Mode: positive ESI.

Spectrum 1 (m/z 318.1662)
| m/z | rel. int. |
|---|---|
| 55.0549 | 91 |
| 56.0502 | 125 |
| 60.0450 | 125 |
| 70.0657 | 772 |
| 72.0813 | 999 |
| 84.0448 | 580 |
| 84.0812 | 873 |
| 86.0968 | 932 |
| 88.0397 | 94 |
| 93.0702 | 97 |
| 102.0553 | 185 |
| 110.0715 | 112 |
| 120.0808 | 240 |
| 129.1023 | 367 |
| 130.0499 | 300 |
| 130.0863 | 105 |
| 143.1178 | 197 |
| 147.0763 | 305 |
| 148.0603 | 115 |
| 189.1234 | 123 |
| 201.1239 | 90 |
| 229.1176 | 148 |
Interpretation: Ion C13H24N3O6+, likely [M+H]+ of C13H23N3O6; structure open. (p = 0.91). RT = 35 s.
Peak assignments: 55.0549 = C4H7+; 56.0502 = C3H6N+; 60.0450 = C2H6NO+; 70.0657 = C4H8N+; 72.0813 = C4H10N+; 84.0448 = C4H6NO+; 84.0812 = C5H10N+; 86.0968 = C5H12N+; 88.0397 = C3H6NO2+; 93.0702 = C7H9+; 102.0553 = C4H8NO2+; 110.0715 = C5H8N3+; 120.0808 = C8H10N+; 129.1023 = C6H13N2O+; 130.0499 = C5H8NO3+; 130.0863 = C6H12NO2+; 143.1178 = C7H15N2O+; 147.0763 = C5H11N2O3+; 148.0603 = C5H10NO4+; 189.1234 = C8H17N2O3+; 201.1239 = C9H17N2O3+

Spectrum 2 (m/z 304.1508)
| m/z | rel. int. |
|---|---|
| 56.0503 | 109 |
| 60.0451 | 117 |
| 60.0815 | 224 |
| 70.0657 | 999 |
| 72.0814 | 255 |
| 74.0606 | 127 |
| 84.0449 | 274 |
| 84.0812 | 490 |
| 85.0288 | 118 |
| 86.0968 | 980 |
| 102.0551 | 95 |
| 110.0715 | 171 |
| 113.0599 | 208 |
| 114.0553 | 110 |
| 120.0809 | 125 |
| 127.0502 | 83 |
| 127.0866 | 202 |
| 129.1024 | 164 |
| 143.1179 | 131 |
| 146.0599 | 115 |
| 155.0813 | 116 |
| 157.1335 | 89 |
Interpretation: Ion C12H22N3O6+, likely [M+H]+ of C12H21N3O6; structure open. (p = 0.90). RT = 40 s.
Candidates for C12H21N3O6 [M+H]+, with the chance of each: Gly-Asp-Ile, CCC(C)C(NC(=O)C(CC(=O)O)NC(=O)CN)C(=O)O 0.08; Gly-Asp-Leu, CC(C)CC(NC(=O)C(CC(=O)O)NC(=O)CN)C(=O)O 0.05; other 0.87
Peak assignments: 56.0503 = C3H6N+; 60.0451 = C2H6NO+; 60.0815 = C3H10N+; 70.0657 = C4H8N+; 72.0814 = C4H10N+; 74.0606 = C3H8NO+; 84.0449 = C4H6NO+; 84.0812 = C5H10N+; 85.0288 = C4H5O2+; 86.0968 = C5H12N+; 102.0551 = C4H8NO2+; 110.0715 = C5H8N3+; 113.0599 = C6H9O2+; 114.0553 = C5H8NO2+; 120.0809 = C8H10N+; 127.0502 = C5H7N2O2+; 127.0866 = C6H11N2O+; 129.1024 = C6H13N2O+; 143.1179 = C7H15N2O+; 146.0599 = C9H8NO+; 155.0813 = C7H11N2O2+; 157.1335 = C8H17N2O+

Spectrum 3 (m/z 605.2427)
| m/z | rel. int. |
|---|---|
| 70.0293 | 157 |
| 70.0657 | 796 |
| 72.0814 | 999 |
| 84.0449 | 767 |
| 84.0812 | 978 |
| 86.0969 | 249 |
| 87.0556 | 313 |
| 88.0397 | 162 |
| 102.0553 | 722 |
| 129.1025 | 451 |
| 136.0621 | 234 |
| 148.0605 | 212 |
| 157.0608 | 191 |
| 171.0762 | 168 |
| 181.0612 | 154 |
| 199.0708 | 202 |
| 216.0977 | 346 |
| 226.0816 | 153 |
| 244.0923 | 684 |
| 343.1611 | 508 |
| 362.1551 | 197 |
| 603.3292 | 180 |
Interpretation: Ion C23H37N6O13+, likely [M+H]+ of C23H36N6O13; structure open. (p = 0.96). RT = 41 s.
Candidates for C23H36N6O13 [M+H]+, with the chance of each: CC(C)C(NC(=O)C(CCC(=O)O)NC(=O)C(N)CC(N)=O)C(=O)NC(CC(=O)O)C(=O)NC(CCC(=O)O)C(=O)O (in silico) 0.17; CC(C)C(NC(=O)C(CCC(=O)O)NC(=O)C(N)CC(N)=O)C(=O)NC(CCC(=O)O)C(=O)NC(CC(=O)O)C(=O)O (in silico) 0.04; other 0.79
Peak assignments: 70.0293 = C3H4NO+; 70.0657 = C4H8N+; 72.0814 = C4H10N+; 84.0449 = C4H6NO+; 84.0812 = C5H10N+; 86.0969 = C5H12N+; 87.0556 = C3H7N2O+; 88.0397 = C3H6NO2+; 102.0553 = C4H8NO2+; 129.1025 = C6H13N2O+; 136.0621 = C5H6N5+; 148.0605 = C5H10NO4+; 157.0608 = C6H9N2O3+; 171.0762 = C7H11N2O3+; 181.0612 = C8H9N2O3+; 216.0977 = C8H14N3O4+

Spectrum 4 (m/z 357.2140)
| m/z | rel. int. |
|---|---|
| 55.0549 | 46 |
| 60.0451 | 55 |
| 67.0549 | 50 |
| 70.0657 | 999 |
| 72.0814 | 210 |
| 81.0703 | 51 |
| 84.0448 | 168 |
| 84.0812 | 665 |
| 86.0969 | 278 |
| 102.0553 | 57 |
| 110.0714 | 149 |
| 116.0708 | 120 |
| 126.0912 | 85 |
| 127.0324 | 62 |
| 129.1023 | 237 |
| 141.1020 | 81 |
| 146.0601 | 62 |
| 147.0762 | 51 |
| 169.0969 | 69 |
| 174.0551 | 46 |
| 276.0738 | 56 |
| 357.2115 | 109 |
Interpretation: Ion C16H29N4O5+, likely [M+H]+ of C16H28N4O5; structure open. (p = 0.92). RT = 48 s.
Candidates for C16H28N4O5 [M+H]+, with the chance of each: PyroGlu-Val-Lys, CC(C)C(NC(=O)C1CCC(=O)N1)C(=O)NC(CCCCN)C(=O)O 0.22; other 0.78
Peak assignments: 55.0549 = C4H7+; 60.0451 = C2H6NO+; 67.0549 = C5H7+; 70.0657 = C4H8N+; 72.0814 = C4H10N+; 81.0703 = C6H9+; 84.0448 = C4H6NO+; 84.0812 = C5H10N+; 86.0969 = C5H12N+; 102.0553 = C4H8NO2+; 110.0714 = C5H8N3+; 116.0708 = C5H10NO2+; 126.0912 = C7H12NO+; 129.1023 = C6H13N2O+; 141.1020 = C7H13N2O+; 146.0601 = C9H8NO+; 147.0762 = C5H11N2O3+; 169.0969 = C8H13N2O2+; 174.0551 = C10H8NO2+; 357.2115 = C16H29N4O5+ (precursor)

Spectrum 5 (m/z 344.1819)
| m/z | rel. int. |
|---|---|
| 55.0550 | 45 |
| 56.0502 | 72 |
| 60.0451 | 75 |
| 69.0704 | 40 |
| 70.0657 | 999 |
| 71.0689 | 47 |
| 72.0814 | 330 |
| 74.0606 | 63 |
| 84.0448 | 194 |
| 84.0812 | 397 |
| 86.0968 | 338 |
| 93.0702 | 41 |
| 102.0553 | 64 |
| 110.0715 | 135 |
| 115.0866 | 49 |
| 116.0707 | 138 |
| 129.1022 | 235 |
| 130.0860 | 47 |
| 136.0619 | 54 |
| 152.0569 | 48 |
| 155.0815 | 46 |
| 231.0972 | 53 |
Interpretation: Ion C15H26N3O6+, likely [M+H]+ of C15H25N3O6; structure open. (p = 0.97). RT = 54 s.
Peak assignments: 55.0550 = C4H7+; 56.0502 = C3H6N+; 60.0451 = C2H6NO+; 69.0704 = C5H9+; 70.0657 = C4H8N+; 72.0814 = C4H10N+; 74.0606 = C3H8NO+; 84.0448 = C4H6NO+; 84.0812 = C5H10N+; 86.0968 = C5H12N+; 93.0702 = C7H9+; 102.0553 = C4H8NO2+; 110.0715 = C5H8N3+; 115.0866 = C5H11N2O+; 116.0707 = C5H10NO2+; 129.1022 = C6H13N2O+; 130.0860 = C6H12NO2+; 155.0815 = C7H11N2O2+; 231.0972 = C9H15N2O5+

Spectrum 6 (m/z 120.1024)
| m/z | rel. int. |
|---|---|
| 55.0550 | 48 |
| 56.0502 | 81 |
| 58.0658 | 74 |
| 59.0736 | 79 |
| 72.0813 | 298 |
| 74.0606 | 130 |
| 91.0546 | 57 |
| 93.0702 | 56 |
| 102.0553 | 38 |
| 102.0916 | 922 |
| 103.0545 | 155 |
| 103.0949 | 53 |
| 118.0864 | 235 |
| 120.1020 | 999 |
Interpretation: Ion formula C5H14NO2+; adduct and structure open. (p = 0.98). RT = 57 s.
Peak assignments: 55.0550 = C4H7+ (CH7NO2 lost); 56.0502 = C3H6N+ (C2H8O2 lost); 58.0658 = C3H8N+ (C2H6O2 lost); 72.0813 = C4H10N+ (CH4O2 lost); 74.0606 = C3H8NO+ (C2H6O lost); 102.0916 = C5H12NO+ (H2O lost); 120.1020 = C5H14NO2+ (precursor)

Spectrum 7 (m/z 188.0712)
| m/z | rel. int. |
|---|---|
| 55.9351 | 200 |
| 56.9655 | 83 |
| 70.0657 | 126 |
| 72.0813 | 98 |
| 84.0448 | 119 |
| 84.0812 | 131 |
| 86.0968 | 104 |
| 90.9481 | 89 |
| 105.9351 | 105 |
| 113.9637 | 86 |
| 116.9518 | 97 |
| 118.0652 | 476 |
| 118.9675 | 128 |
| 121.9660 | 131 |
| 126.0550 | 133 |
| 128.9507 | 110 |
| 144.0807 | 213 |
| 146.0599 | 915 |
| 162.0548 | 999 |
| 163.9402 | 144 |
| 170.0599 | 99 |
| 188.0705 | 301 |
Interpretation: Ion formula C11H10NO2+; adduct and structure open. (p = 0.99). RT = 93 s.
Peak assignments: 84.0448 = C4H6NO+; 118.0652 = C8H8N+ (C3H2O2 lost); 144.0807 = C10H10N+ (CO2 lost); 146.0599 = C9H8NO+ (C2H2O lost); 162.0548 = C9H8NO2+ (C2H2 lost); 170.0599 = C11H8NO+ (H2O lost); 188.0705 = C11H10NO2+ (precursor)

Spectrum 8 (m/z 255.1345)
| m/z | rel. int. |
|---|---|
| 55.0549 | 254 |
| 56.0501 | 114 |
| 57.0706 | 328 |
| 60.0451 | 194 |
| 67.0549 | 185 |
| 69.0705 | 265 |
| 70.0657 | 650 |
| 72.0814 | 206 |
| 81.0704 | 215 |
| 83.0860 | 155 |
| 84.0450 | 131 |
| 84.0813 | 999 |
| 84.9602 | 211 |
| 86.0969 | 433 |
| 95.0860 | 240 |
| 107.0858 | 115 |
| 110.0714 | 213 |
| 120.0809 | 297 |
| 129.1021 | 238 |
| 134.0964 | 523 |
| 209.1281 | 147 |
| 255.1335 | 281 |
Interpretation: Best ion formula, uncertain: C12H19N2O4+. (p = 0.56). RT = 96 s.
Peak assignments: 55.0549 = C4H7+; 56.0501 = C3H6N+; 57.0706 = C4H9+; 60.0451 = C2H6NO+; 67.0549 = C5H7+; 69.0705 = C5H9+; 70.0657 = C4H8N+; 72.0814 = C4H10N+; 81.0704 = C6H9+; 83.0860 = C6H11+; 84.0450 = C4H6NO+; 84.0813 = C5H10N+; 86.0969 = C5H12N+; 95.0860 = C7H11+; 107.0858 = C8H11+; 120.0809 = C8H10N+; 129.1021 = C6H13N2O+; 134.0964 = C9H12N+; 209.1281 = C11H17N2O2+ (CH2O2 lost); 255.1335 = C12H19N2O4+ (precursor)

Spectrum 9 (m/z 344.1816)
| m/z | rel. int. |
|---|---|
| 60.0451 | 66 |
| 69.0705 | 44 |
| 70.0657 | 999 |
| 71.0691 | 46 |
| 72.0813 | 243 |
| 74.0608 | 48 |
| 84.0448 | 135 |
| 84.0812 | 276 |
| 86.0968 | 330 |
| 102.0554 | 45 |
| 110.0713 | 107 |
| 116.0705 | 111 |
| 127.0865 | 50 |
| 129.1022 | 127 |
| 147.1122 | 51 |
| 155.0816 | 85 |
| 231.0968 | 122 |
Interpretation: Ion C15H26N3O6+, likely [M+H]+ of C15H25N3O6; structure open. (p = 0.97). RT = 103 s.
Peak assignments: 60.0451 = C2H6NO+; 69.0705 = C5H9+; 70.0657 = C4H8N+; 72.0813 = C4H10N+; 74.0608 = C3H8NO+; 84.0448 = C4H6NO+; 84.0812 = C5H10N+; 86.0968 = C5H12N+; 102.0554 = C4H8NO2+; 110.0713 = C5H8N3+; 116.0705 = C5H10NO2+; 127.0865 = C6H11N2O+; 129.1022 = C6H13N2O+; 147.1122 = C6H15N2O2+; 155.0816 = C7H11N2O2+

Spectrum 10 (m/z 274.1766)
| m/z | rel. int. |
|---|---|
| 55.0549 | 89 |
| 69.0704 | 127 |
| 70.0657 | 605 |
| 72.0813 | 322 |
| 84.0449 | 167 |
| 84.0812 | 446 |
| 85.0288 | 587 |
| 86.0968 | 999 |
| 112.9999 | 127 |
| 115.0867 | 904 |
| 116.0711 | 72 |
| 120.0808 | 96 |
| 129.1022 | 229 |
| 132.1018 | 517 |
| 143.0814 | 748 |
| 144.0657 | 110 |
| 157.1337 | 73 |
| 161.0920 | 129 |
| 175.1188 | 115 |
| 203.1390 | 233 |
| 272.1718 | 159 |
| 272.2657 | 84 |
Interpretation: Ion C12H24N3O4+, likely [M+H]+ of C12H23N3O4; structure open. (p = 0.95). RT = 108 s.
Peak assignments: 55.0549 = C4H7+; 69.0704 = C5H9+; 70.0657 = C4H8N+; 72.0813 = C4H10N+; 84.0449 = C4H6NO+; 84.0812 = C5H10N+; 85.0288 = C4H5O2+; 86.0968 = C5H12N+; 115.0867 = C5H11N2O+; 116.0711 = C5H10NO2+; 120.0808 = C8H10N+; 129.1022 = C6H13N2O+; 132.1018 = C6H14NO2+; 143.0814 = C6H11N2O2+; 144.0657 = C6H10NO3+; 157.1337 = C8H17N2O+; 161.0920 = C6H13N2O3+; 203.1390 = C9H19N2O3+ (C3H5NO lost)

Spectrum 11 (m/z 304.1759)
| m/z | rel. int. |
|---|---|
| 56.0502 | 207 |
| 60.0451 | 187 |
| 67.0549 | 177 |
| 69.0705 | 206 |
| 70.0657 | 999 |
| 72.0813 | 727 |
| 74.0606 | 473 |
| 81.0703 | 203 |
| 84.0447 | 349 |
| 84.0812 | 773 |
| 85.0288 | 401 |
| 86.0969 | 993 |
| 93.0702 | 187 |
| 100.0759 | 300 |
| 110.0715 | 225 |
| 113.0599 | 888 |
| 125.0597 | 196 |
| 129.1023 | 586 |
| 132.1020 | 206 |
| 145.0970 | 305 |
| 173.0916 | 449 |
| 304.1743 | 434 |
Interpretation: Level 3: CAR 7:1;O2 | C14H25NO6 | [M+H]+. The places of the oxygens and of any double bond are not determined. RT = 109 s.
Peak assignments: 56.0502 = C3H6N+; 60.0451 = C2H6NO+; 67.0549 = C5H7+; 69.0705 = C5H9+; 70.0657 = C4H8N+; 72.0813 = C4H10N+; 74.0606 = C3H8NO+; 81.0703 = C6H9+; 84.0447 = C4H6NO+; 84.0812 = C5H10N+; 85.0288 = C4H5O2+; 86.0969 = C5H12N+; 93.0702 = C7H9+; 100.0759 = C5H10NO+; 113.0599 = C6H9O2+; 125.0597 = C7H9O2+; 132.1020 = C6H14NO2+; 304.1743 = C14H26NO6+ (precursor)

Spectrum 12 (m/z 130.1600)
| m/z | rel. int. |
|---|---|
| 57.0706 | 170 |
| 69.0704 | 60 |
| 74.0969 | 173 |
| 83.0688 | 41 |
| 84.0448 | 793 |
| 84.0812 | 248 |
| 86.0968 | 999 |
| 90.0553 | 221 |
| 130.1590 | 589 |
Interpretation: Ion formula C8H20N+; adduct and structure open. Likely class: Organonitrogen compounds. (p = 0.98). RT = 131 s.
Peak assignments: 57.0706 = C4H9+ (C4H11N lost); 69.0704 = C5H9+ (C3H11N lost); 74.0969 = C4H12N+ (C4H8 lost); 86.0968 = C5H12N+ (C3H8 lost); 130.1590 = C8H20N+ (precursor)

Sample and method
Sample origin: Mus musculus
Instrument: Q Exactive Plus
Material: large intestine tissue
Time: 10 days of treatment
Health: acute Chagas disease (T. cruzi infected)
Intestine segment position: A
Treatment: vehicle
Dataset: acute stage Chagas disease carnitine treatment, large intestine (positive mode)
